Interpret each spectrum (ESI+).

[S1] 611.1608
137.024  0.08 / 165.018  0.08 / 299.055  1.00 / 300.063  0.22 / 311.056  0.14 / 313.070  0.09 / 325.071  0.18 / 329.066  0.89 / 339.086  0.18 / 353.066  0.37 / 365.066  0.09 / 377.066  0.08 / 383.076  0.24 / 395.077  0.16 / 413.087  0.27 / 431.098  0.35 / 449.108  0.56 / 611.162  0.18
The ion is C27H31O16+. Likely class: Flavonoids. (p = 1.00). Collision energy 27.5.
Peaks:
  611.162 = C27H31O16+ precursor
  449.108 = C21H21O11+
  431.098 = C21H19O10+
  413.087 = C21H17O9+
  383.076 = C20H15O8+
  353.066 = C19H13O7+
  339.086 = C19H15O6+
  329.066 = C17H13O7+
  325.071 = C18H13O6+
  313.070 = C17H13O6+
  311.056 = C17H11O6+
  300.063 = C16H12O6+•
  299.055 = C16H11O6+
  165.018 = C8H5O4+
  137.024 = C7H5O3+

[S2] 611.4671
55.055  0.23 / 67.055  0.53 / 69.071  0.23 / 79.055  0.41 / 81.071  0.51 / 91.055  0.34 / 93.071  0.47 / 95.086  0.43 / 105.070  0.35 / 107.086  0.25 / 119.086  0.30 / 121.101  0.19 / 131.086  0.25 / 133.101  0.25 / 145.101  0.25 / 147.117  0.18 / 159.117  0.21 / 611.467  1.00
The ion is C39H63O5+. (p = 0.99). Collision energy 27.5.
Peaks:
  611.467 = C39H63O5+ precursor
  159.117 = C12H15+
  147.117 = C11H15+
  145.101 = C11H13+
  133.101 = C10H13+
  131.086 = C10H11+
  121.101 = C9H13+
  119.086 = C9H11+
  107.086 = C8H11+
  105.070 = C8H9+
  95.086 = C7H11+
  93.071 = C7H9+
  91.055 = C7H7+
  81.071 = C6H9+
  79.055 = C6H7+
  69.071 = C5H9+
  67.055 = C5H7+
  55.055 = C4H7+

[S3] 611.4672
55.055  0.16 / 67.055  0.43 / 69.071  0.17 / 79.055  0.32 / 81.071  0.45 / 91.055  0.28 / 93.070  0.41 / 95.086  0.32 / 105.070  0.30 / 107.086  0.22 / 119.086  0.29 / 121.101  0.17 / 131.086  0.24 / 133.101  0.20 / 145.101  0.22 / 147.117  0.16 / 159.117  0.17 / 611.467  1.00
The ion is C39H63O5+. (p = 0.99). Collision energy 27.5.
Peaks:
  611.467 = C39H63O5+ precursor
  159.117 = C12H15+
  147.117 = C11H15+
  145.101 = C11H13+
  133.101 = C10H13+
  131.086 = C10H11+
  121.101 = C9H13+
  119.086 = C9H11+
  107.086 = C8H11+
  105.070 = C8H9+
  95.086 = C7H11+
  93.070 = C7H9+
  91.055 = C7H7+
  81.071 = C6H9+
  79.055 = C6H7+
  69.071 = C5H9+
  67.055 = C5H7+
  55.055 = C4H7+

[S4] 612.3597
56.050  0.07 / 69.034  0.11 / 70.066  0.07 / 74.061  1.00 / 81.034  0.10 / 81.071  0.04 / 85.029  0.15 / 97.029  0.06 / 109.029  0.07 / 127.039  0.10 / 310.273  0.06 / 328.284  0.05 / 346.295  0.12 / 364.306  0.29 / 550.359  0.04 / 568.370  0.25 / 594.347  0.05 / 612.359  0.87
Likely formula C28H53NO13 ([M+H]+, ion C28H54NO13+). (p = 0.98). Collision energy 27.5.
Peaks:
  612.359 = C28H54NO13+ precursor
  568.370 = C27H54NO11+ (CO2 lost)
  550.359 = C27H52NO10+ (CH2O3 lost)
  364.306 = C19H42NO5+
  346.295 = C19H40NO4+
  127.039 = C6H7O3+
  109.029 = C6H5O2+
  97.029 = C5H5O2+
  85.029 = C4H5O2+
  81.071 = C6H9+
  81.034 = C5H5O+
  74.061 = C3H8NO+
  70.066 = C4H8N+
  69.034 = C4H5O+
  56.050 = C3H6N+

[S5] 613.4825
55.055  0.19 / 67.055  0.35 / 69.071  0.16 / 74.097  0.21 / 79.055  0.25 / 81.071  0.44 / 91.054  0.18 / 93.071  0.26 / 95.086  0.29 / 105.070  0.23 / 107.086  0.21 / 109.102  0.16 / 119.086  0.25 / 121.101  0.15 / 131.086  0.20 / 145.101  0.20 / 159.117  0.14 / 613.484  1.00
Likely formula C39H64O5 ([M+H]+, ion C39H65O5+). (p = 0.97). Collision energy 27.5.
Peaks:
  613.484 = C39H65O5+ precursor
  159.117 = C12H15+
  145.101 = C11H13+
  131.086 = C10H11+
  121.101 = C9H13+
  119.086 = C9H11+
  109.102 = C8H13+
  107.086 = C8H11+
  105.070 = C8H9+
  95.086 = C7H11+
  93.071 = C7H9+
  91.054 = C7H7+
  81.071 = C6H9+
  79.055 = C6H7+
  69.071 = C5H9+
  67.055 = C5H7+
  55.055 = C4H7+

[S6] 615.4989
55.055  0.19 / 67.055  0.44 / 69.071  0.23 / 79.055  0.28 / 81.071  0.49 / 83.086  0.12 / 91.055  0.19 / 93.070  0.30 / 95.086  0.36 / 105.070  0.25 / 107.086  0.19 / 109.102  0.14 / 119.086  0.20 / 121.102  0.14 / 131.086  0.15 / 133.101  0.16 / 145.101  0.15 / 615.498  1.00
Likely formula C39H66O5 ([M+H]+, ion C39H67O5+). Likely class: Glycerolipids. (p = 0.95). Collision energy 27.5.
Peaks:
  615.498 = C39H67O5+ precursor
  145.101 = C11H13+
  133.101 = C10H13+
  131.086 = C10H11+
  121.102 = C9H13+
  119.086 = C9H11+
  109.102 = C8H13+
  107.086 = C8H11+
  105.070 = C8H9+
  95.086 = C7H11+
  93.070 = C7H9+
  91.055 = C7H7+
  83.086 = C6H11+
  81.071 = C6H9+
  79.055 = C6H7+
  69.071 = C5H9+
  67.055 = C5H7+
  55.055 = C4H7+

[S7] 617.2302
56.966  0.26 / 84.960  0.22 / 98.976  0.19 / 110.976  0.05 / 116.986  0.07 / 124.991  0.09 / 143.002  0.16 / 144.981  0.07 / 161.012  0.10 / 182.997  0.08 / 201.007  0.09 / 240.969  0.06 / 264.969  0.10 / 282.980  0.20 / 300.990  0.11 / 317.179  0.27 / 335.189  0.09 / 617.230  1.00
Unknown. Collision energy 27.5.

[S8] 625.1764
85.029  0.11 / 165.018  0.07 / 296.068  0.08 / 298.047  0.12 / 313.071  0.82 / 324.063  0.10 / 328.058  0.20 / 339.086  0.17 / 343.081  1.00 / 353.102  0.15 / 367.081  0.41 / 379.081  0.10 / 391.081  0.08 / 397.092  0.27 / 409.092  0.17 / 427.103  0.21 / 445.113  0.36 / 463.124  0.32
The ion is C28H33O16+. (p = 1.00). Collision energy 27.5.
Peaks:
  463.124 = C22H23O11+
  445.113 = C22H21O10+
  427.103 = C22H19O9+
  397.092 = C21H17O8+
  367.081 = C20H15O7+
  353.102 = C20H17O6+
  343.081 = C18H15O7+
  339.086 = C19H15O6+
  328.058 = C17H12O7+•
  324.063 = C18H12O6+•
  313.071 = C17H13O6+
  298.047 = C16H10O6+•
  165.018 = C8H5O4+
  85.029 = C4H5O2+

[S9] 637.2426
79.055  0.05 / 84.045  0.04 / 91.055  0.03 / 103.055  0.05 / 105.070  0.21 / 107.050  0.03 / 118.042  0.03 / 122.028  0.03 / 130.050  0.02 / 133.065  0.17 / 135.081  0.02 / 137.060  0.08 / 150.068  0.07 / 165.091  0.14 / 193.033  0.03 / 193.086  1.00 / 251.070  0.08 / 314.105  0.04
No confident match or formula. Collision energy 27.5.

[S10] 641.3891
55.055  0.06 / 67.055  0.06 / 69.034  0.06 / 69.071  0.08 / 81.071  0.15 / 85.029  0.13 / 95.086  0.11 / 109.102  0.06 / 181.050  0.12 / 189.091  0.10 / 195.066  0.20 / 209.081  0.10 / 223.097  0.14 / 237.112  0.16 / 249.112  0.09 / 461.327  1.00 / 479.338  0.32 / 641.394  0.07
The ion is C34H57O11+. (p = 0.95). Collision energy 27.5.
Peaks:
  641.394 = C34H57O11+ precursor
  479.338 = C28H47O6+
  461.327 = C28H45O5+
  249.112 = C14H17O4+
  237.112 = C13H17O4+
  223.097 = C12H15O4+
  209.081 = C11H13O4+
  195.066 = C10H11O4+
  189.091 = C12H13O2+
  181.050 = C9H9O4+
  109.102 = C8H13+
  95.086 = C7H11+
  85.029 = C4H5O2+
  81.071 = C6H9+
  69.071 = C5H9+
  69.034 = C4H5O+
  67.055 = C5H7+
  55.055 = C4H7+

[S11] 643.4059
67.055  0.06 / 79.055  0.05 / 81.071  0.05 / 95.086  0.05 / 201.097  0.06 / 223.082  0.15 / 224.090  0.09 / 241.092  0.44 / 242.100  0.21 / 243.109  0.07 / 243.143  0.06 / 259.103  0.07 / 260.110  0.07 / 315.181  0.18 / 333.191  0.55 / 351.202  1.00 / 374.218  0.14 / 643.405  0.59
No confident match or formula. Collision energy 27.5.

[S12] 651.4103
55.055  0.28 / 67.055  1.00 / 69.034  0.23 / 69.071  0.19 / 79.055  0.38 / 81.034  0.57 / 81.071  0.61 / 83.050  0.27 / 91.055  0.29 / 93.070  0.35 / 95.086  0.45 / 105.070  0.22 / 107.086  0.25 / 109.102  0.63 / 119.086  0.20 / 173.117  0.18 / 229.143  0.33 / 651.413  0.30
The ion is C36H59O10+. (p = 0.99). Collision energy 27.5.
Peaks:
  651.413 = C36H59O10+ precursor
  229.143 = C12H21O4+
  173.117 = C9H17O3+
  119.086 = C9H11+
  109.102 = C8H13+
  107.086 = C8H11+
  105.070 = C8H9+
  95.086 = C7H11+
  93.070 = C7H9+
  91.055 = C7H7+
  83.050 = C5H7O+
  81.071 = C6H9+
  81.034 = C5H5O+
  79.055 = C6H7+
  69.071 = C5H9+
  69.034 = C4H5O+
  67.055 = C5H7+
  55.055 = C4H7+

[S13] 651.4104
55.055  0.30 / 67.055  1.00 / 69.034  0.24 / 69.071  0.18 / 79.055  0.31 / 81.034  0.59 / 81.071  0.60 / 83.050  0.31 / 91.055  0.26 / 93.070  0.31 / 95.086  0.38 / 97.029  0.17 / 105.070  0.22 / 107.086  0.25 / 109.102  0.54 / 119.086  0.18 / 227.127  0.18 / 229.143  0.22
The ion is C36H59O10+. (p = 0.99). Collision energy 27.5.
Peaks:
  229.143 = C12H21O4+
  227.127 = C12H19O4+
  119.086 = C9H11+
  109.102 = C8H13+
  107.086 = C8H11+
  105.070 = C8H9+
  97.029 = C5H5O2+
  95.086 = C7H11+
  93.070 = C7H9+
  91.055 = C7H7+
  83.050 = C5H7O+
  81.071 = C6H9+
  81.034 = C5H5O+
  79.055 = C6H7+
  69.071 = C5H9+
  69.034 = C4H5O+
  67.055 = C5H7+
  55.055 = C4H7+

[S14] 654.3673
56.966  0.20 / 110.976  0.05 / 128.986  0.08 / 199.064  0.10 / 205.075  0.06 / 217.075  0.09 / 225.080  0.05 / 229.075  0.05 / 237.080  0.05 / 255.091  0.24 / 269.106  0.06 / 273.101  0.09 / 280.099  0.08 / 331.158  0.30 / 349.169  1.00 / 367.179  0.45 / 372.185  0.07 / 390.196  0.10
Unassigned. Collision energy 27.5.

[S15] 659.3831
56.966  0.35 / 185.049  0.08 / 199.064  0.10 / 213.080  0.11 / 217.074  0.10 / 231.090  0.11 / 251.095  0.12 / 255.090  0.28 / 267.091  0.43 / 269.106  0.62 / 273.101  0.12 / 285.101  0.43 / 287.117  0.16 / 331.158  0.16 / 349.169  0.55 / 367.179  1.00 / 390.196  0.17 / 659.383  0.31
No annotation. Collision energy 27.5.

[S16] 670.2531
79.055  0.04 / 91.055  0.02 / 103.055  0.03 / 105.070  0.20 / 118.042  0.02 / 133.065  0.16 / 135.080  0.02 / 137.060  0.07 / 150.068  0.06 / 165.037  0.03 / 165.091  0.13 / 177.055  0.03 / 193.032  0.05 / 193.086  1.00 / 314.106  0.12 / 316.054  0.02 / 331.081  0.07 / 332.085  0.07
Unassigned. Collision energy 27.5.

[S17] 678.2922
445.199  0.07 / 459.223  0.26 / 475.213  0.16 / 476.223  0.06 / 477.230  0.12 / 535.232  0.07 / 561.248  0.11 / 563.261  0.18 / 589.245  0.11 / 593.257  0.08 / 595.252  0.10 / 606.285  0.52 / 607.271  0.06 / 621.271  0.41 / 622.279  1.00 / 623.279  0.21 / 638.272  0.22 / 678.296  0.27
Not annotated. Collision energy 27.5.

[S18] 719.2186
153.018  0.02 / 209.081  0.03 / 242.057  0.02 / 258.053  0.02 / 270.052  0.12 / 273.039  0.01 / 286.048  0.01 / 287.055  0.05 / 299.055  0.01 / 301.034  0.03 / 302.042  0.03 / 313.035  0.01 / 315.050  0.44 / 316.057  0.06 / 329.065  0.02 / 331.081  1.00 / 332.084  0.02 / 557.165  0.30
Tentative composition C34H39O17+. (p = 0.81). Collision energy 27.5.
Peaks:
  557.165 = C28H29O12+
  331.081 = C17H15O7+
  315.050 = C16H11O7+
  287.055 = C15H11O6+
  270.052 = C15H10O5+•

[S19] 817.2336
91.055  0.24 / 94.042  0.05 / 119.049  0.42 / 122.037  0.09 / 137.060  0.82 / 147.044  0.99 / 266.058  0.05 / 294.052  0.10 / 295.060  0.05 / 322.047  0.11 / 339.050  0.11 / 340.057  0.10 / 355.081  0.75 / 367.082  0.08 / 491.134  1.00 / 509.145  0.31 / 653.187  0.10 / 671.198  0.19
No confident match or formula. Collision energy 27.5.

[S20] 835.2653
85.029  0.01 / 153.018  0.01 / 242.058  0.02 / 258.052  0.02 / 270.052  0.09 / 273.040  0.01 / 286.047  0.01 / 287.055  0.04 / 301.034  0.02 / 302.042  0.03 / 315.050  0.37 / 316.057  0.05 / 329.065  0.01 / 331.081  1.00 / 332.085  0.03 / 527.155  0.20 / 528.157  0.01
No annotation. Collision energy 27.5.

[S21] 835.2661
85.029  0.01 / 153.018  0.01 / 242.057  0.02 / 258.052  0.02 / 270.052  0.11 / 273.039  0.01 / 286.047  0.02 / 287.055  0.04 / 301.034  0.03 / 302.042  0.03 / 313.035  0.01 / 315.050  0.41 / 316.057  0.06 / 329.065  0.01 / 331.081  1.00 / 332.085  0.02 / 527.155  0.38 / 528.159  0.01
Unknown. Collision energy 27.5.

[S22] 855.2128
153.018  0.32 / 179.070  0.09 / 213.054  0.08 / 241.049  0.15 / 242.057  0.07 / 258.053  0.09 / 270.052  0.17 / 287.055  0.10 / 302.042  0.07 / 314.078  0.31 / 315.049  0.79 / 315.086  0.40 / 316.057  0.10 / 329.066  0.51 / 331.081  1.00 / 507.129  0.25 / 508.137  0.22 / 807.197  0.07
Not annotated. Collision energy 27.5.

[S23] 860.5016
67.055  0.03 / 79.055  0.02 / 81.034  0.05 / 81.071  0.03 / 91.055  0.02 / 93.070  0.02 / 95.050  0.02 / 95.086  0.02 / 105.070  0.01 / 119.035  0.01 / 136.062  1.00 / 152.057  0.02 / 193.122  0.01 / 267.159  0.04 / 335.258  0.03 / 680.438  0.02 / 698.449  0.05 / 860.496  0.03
Unassigned. Collision energy 27.5.

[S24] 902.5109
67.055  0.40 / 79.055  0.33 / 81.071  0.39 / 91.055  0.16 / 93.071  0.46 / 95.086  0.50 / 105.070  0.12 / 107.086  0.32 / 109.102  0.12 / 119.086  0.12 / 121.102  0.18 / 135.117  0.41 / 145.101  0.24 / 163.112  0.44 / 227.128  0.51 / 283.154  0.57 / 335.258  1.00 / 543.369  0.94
Likely formula C45H72O17 ([M+NH4]+, ion C45H76NO17+). (p = 0.94). Collision energy 27.5.
Peaks:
  543.369 = C33H51O6+
  335.258 = C21H35O3+
  283.154 = C15H23O5+
  227.128 = C12H19O4+
  163.112 = C11H15O+
  145.101 = C11H13+
  135.117 = C10H15+
  121.102 = C9H13+
  119.086 = C9H11+
  109.102 = C8H13+
  107.086 = C8H11+
  105.070 = C8H9+
  95.086 = C7H11+
  93.071 = C7H9+
  91.055 = C7H7+
  81.071 = C6H9+
  79.055 = C6H7+
  67.055 = C5H7+

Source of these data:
Study organism: Phyllostachys edulis
MS platform: Q Exactive
Project: Reference metabolome of Phyllostachys edulis, several tissues, redundant spectra removed
